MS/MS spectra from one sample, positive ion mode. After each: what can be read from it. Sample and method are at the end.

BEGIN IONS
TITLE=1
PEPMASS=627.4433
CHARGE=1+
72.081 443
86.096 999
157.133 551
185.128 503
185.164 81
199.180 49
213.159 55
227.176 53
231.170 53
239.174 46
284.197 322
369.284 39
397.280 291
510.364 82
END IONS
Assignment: C31H59N6O7+; most likely C31H58N6O7 as [M+H]+. No structure assigned. Retention 4.8 min.
Peaks: m/z 510.364 C26H48N5O5+ | m/z 397.280 C20H37N4O4+ | m/z 284.197 C14H26N3O3+ | m/z 239.174 C13H23N2O2+ | m/z 231.170 C11H23N2O3+ | m/z 227.176 C12H23N2O2+ | m/z 213.159 C11H21N2O2+ | m/z 199.180 C11H23N2O+ | m/z 185.164 C10H21N2O+ | m/z 185.128 C9H17N2O2+ | m/z 157.133 C8H17N2O+ | m/z 86.096 C5H12N+ | m/z 72.081 C4H10N+

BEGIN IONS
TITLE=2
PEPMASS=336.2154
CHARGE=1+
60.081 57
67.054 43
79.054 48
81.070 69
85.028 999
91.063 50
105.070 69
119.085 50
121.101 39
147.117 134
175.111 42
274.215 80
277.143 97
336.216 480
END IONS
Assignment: Ion formula C19H30NO4+; adduct and structure open. Retention 5.0 min.
Peaks: m/z 336.216 precursor | m/z 277.143 C16H21O4+ | m/z 274.215 C18H28NO+ | m/z 175.111 C12H15O+ | m/z 147.117 C11H15+ | m/z 119.085 C9H11+ | m/z 105.070 C8H9+ | m/z 85.028 C4H5O2+ | m/z 81.070 C6H9+ | m/z 79.054 C6H7+ | m/z 67.054 C5H7+ | m/z 60.081 C3H10N+

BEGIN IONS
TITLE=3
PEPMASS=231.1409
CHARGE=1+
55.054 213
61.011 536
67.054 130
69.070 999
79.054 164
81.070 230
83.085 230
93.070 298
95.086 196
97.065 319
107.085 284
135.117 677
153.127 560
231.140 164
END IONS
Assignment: Ion formula C12H23O2S+; adduct and structure open. Retention 5.1 min.
Peaks: m/z 231.140 precursor | m/z 153.127 C10H17O+ | m/z 135.117 C10H15+ | m/z 107.085 C8H11+ | m/z 97.065 C6H9O+ | m/z 95.086 C7H11+ | m/z 93.070 C7H9+ | m/z 83.085 C6H11+ | m/z 81.070 C6H9+ | m/z 79.054 C6H7+ | m/z 69.070 C5H9+ | m/z 67.054 C5H7+ | m/z 61.011 C2H5S+ | m/z 55.054 C4H7+

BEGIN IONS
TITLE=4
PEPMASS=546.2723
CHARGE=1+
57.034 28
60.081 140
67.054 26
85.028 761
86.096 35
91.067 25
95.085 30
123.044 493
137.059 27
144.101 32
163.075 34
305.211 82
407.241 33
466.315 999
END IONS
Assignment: C26H44NO9S+; most likely C26H43NO9S as [M+H]+. No structure assigned. Retention 5.4 min.
Candidates for C26H43NO9S [M+H]+, with the chance of each: C[N+](C)(C)CC(CC(=O)[O-])OC(=O)CCCCCCCCCCCCc1cc(O)cc(OS(=O)(=O)O)c1 (in silico) 22% | none of these 78%
Peaks: m/z 466.315 C26H44NO6+ | m/z 305.211 C19H29O3+ | m/z 123.044 C7H7O2+ | m/z 85.028 C4H5O2+ | m/z 60.081 C3H10N+

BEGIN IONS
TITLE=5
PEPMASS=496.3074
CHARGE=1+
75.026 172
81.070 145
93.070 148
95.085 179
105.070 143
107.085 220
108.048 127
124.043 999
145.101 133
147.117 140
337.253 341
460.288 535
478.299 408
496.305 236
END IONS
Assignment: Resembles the [M+H-H2O]+ spectrum of (((3a,7a,22S)-3,7,22-trihydroxy-24-oxocholan-24-yl)amino)ethanesulfonic acid (CC(CC(O)C(=O)NCCS(=O)(=O)O)C1CCC2C3C(O)CC4CC(O)CCC4(C)C3CCC12C, m/z 498.2884); the precursor differs by +CH2 -O. Ion formula C27H46NO5S+. Treat the relationship as a lead only. Retention 5.6 min.
Peaks: m/z 496.305 precursor | m/z 337.253 C24H33O+ | m/z 147.117 C11H15+ | m/z 145.101 C11H13+ | m/z 124.043 C3H10NO2S+ | m/z 107.085 C8H11+ | m/z 105.070 C8H9+ | m/z 95.085 C7H11+ | m/z 93.070 C7H9+ | m/z 81.070 C6H9+

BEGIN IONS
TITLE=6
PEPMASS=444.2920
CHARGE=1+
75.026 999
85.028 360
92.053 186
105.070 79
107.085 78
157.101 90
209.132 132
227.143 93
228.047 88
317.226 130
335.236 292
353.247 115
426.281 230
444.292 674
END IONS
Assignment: Formula only (level 4): ion C27H42NO2S+; adduct uncertain. Retention 5.7 min.
Peaks: m/z 444.292 precursor | m/z 426.281 C27H40NOS+ | m/z 353.247 C24H33O2+ | m/z 335.236 C24H31O+ | m/z 317.226 C24H29+ | m/z 228.047 C13H10NOS+ | m/z 227.143 C16H19O+ | m/z 209.132 C16H17+ | m/z 157.101 C12H13+ | m/z 107.085 C8H11+ | m/z 105.070 C8H9+ | m/z 92.053 C3H10NS+ | m/z 85.028 C4H5O2+ | m/z 75.026 C3H7S+

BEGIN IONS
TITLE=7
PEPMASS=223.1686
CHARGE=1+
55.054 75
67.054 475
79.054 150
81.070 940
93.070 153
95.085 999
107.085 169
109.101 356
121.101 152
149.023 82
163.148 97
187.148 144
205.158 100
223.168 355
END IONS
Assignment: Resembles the [M+H]+ spectrum of FA 18:3 (m/z 279.2319); the precursor differs by -C4H8. That gives C14H22O2 ([M+H]+). Most simply C4H8 fewer (shorter chain), position undetermined. The scaffold is a hypothesis. Retention 6.0 min.
Peaks: m/z 223.168 precursor | m/z 205.158 C14H21O+ | m/z 187.148 C14H19+ | m/z 163.148 C12H19+ | m/z 121.101 C9H13+ | m/z 109.101 C8H13+ | m/z 107.085 C8H11+ | m/z 95.085 C7H11+ | m/z 93.070 C7H9+ | m/z 81.070 C6H9+ | m/z 79.054 C6H7+ | m/z 67.054 C5H7+ | m/z 55.054 C4H7+

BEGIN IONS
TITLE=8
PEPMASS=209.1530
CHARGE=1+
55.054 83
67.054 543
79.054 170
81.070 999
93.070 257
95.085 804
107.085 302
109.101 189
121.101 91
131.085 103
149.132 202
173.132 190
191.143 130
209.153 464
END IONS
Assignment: Ion formula C13H21O2+; adduct and structure open. Retention 6.0 min.
Peaks: m/z 209.153 precursor | m/z 191.143 C13H19O+ | m/z 173.132 C13H17+ | m/z 149.132 C11H17+ | m/z 131.085 C10H11+ | m/z 121.101 C9H13+ | m/z 109.101 C8H13+ | m/z 107.085 C8H11+ | m/z 95.085 C7H11+ | m/z 93.070 C7H9+ | m/z 81.070 C6H9+ | m/z 79.054 C6H7+ | m/z 67.054 C5H7+ | m/z 55.054 C4H7+

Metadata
Source: Mus musculus
Mass spectrometer: Q Exactive
Preparation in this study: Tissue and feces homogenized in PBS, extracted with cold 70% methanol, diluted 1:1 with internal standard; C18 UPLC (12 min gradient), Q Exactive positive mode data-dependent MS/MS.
Genotype: Baat knockout
Material: feces
Extract: 70% methanol
Data set: BAAT knockout mouse metabolome
Tags: Mouse, bile acid, BAAT
